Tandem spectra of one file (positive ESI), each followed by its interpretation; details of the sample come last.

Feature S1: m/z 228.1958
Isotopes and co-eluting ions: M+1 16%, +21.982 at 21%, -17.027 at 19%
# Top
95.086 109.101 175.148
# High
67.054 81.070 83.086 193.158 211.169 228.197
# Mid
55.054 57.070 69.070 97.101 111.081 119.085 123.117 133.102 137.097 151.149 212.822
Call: Fragments: 193.158 C13H21O+, 175.148 C13H19+, 109.101 C8H13+, 95.086 C7H11+, 83.086 C6H11+, 81.070 C6H9+. Ion formula C13H26NO2+; adduct and structure open. Likely class: Fatty Acyls. Estimated probability 1.00. RT = 969 s Energy setting: 30.

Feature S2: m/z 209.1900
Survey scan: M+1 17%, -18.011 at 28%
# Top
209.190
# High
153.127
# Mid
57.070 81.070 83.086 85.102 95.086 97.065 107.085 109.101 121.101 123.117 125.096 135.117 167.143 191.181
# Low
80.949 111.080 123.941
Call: Fragment formulas: 153.127 C10H17O+, 135.117 C10H15+, 125.096 C8H13O+, 95.086 C7H11+. Ion formula C14H25O+; adduct and structure open. Estimated probability 1.00. RT = 963 s Energy setting: 30.
Candidates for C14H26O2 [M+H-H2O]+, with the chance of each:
  2,4,7,9-Tetramethyl-5-decyne-4,7-diol, CC(C)CC(C)(O)C#CC(C)(O)CC(C)C (0.30)
  not listed (0.70)

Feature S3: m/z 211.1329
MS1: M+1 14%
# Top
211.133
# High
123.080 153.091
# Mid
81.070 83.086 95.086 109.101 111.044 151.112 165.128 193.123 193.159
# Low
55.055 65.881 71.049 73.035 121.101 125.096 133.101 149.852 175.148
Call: Main product ions: 153.091 C9H13O2+, 123.080 C8H11O+, 95.086 C7H11+. Ion formula C12H19O3+; adduct and structure open. Estimated probability 1.00. RT = 963 s Energy setting: 30.

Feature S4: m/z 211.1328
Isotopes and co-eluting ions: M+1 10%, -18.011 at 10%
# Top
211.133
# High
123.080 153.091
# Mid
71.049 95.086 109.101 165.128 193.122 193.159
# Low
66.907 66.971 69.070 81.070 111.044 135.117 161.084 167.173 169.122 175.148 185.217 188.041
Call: Assigned ions: 153.091 C9H13O2+, 123.080 C8H11O+. Ion formula C12H19O3+; adduct and structure open. Estimated probability 1.00. RT = 969 s Energy setting: 30.

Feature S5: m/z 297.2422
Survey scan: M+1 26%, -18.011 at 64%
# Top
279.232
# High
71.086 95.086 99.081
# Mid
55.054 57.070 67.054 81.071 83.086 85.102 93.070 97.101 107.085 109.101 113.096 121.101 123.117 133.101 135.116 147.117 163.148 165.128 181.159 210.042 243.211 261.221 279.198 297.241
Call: Fragment formulas: 279.232 C18H31O2+, 71.086 C5H11+. Ion formula C18H33O3+; adduct and structure open. Estimated probability 1.00. RT = 967 s Energy setting: 30.

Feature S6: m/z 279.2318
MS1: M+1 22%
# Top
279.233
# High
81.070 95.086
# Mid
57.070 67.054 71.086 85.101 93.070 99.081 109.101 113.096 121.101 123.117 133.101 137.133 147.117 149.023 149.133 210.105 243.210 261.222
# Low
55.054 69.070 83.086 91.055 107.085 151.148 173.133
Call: Ion formula C18H31O2+; adduct and structure open. Estimated probability 1.00. RT = 968 s Energy setting: 30.

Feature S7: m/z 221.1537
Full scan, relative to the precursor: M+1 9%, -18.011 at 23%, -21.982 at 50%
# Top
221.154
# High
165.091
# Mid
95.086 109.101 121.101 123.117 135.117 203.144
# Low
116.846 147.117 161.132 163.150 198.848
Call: Fragment formulas: 165.091 C10H13O2+, 121.101 C9H13+. Ion formula C14H21O2+; adduct and structure open. Estimated probability 1.00. RT = 969 s Energy setting: 30.

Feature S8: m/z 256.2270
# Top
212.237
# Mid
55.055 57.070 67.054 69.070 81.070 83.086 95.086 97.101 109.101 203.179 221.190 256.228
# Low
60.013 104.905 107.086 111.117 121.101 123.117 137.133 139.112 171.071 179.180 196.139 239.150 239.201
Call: Peaks explained: 212.237 C14H30N+, 69.070 C5H9+. Ion formula C15H30NO2+; adduct and structure open. Estimated probability 0.98. RT = 964 s Energy setting: 30.

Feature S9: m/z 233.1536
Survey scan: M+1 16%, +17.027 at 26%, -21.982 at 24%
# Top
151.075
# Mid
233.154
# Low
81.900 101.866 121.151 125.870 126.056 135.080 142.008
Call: Ion formula C15H21O2+; adduct and structure open. Estimated probability 0.97. RT = 969 s Energy setting: 30.

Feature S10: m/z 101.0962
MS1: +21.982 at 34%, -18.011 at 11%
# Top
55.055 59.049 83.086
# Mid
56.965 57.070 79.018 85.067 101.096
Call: Assigned ions: 83.086 C6H11+, 59.049 C3H7O+, 57.070 C4H9+, 55.055 C4H7+. Ion C6H13O+, likely [M+H]+ of C6H12O; structure open. Estimated probability 0.88. RT = 965 s Energy setting: 30.
Candidates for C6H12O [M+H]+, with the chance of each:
  Ethyl isopropyl ketone, CCC(=O)C(C)C (0.12)
  Methyl isobutyl ketone, CC(=O)CC(C)C (0.03)
  not listed (0.85)

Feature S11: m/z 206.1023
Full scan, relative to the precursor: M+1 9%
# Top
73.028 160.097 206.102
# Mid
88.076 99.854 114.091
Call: Fragments: 160.097 C7H14NO3+, 114.091 C6H12NO+, 88.076 C4H10NO+, 73.028 C3H5O2+. Ion C8H16NO5+, likely [M+H]+ of C8H15NO5; structure open. Likely class: Carboxylic acids and derivatives. Estimated probability 0.89. RT = 965 s Energy setting: 30.
Candidates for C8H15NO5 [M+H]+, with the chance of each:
  O=COCCN(CCO)CCOC=O (in silico) (0.12)
  not listed (0.88)

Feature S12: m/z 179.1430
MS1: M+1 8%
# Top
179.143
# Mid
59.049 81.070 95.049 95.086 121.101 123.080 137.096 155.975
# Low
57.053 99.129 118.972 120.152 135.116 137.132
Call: Assigned ions: 137.096 C9H13O+, 121.101 C9H13+, 81.070 C6H9+. Ion formula C12H19O+; adduct and structure open. Estimated probability 1.00. RT = 965 s Energy setting: 30.
Candidates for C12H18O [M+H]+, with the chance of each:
  3,5,5-trimethyl-4-propan-2-ylidenecyclohex-2-en-1-one, CC1=CC(=O)CC(C)(C)C1=C(C)C (0.06)
  1,5-dimethyl-7-methylidenebicyclo[3.3.1]nonan-3-one, C=C1CC2(C)CC(=O)CC(C)(C1)C2 (0.04)
  1-(6,6-dimethyl-2-bicyclo[3.1.1]hept-2-enyl)propan-2-one, CC(=O)CC1=CCC2CC1C2(C)C (0.03)
  1-(3,5,5-trimethylcyclohex-2-en-1-ylidene)propan-2-one, CC(=O)C=C1C=C(C)CC(C)(C)C1 (0.03)
  CC(=O)CC1=C(C)C=CCC1(C)C (in silico) (0.03)
  not listed (0.81)

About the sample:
Instrument: Thermo Q Exactive Orbitrap
Run type: pooled QC
Sample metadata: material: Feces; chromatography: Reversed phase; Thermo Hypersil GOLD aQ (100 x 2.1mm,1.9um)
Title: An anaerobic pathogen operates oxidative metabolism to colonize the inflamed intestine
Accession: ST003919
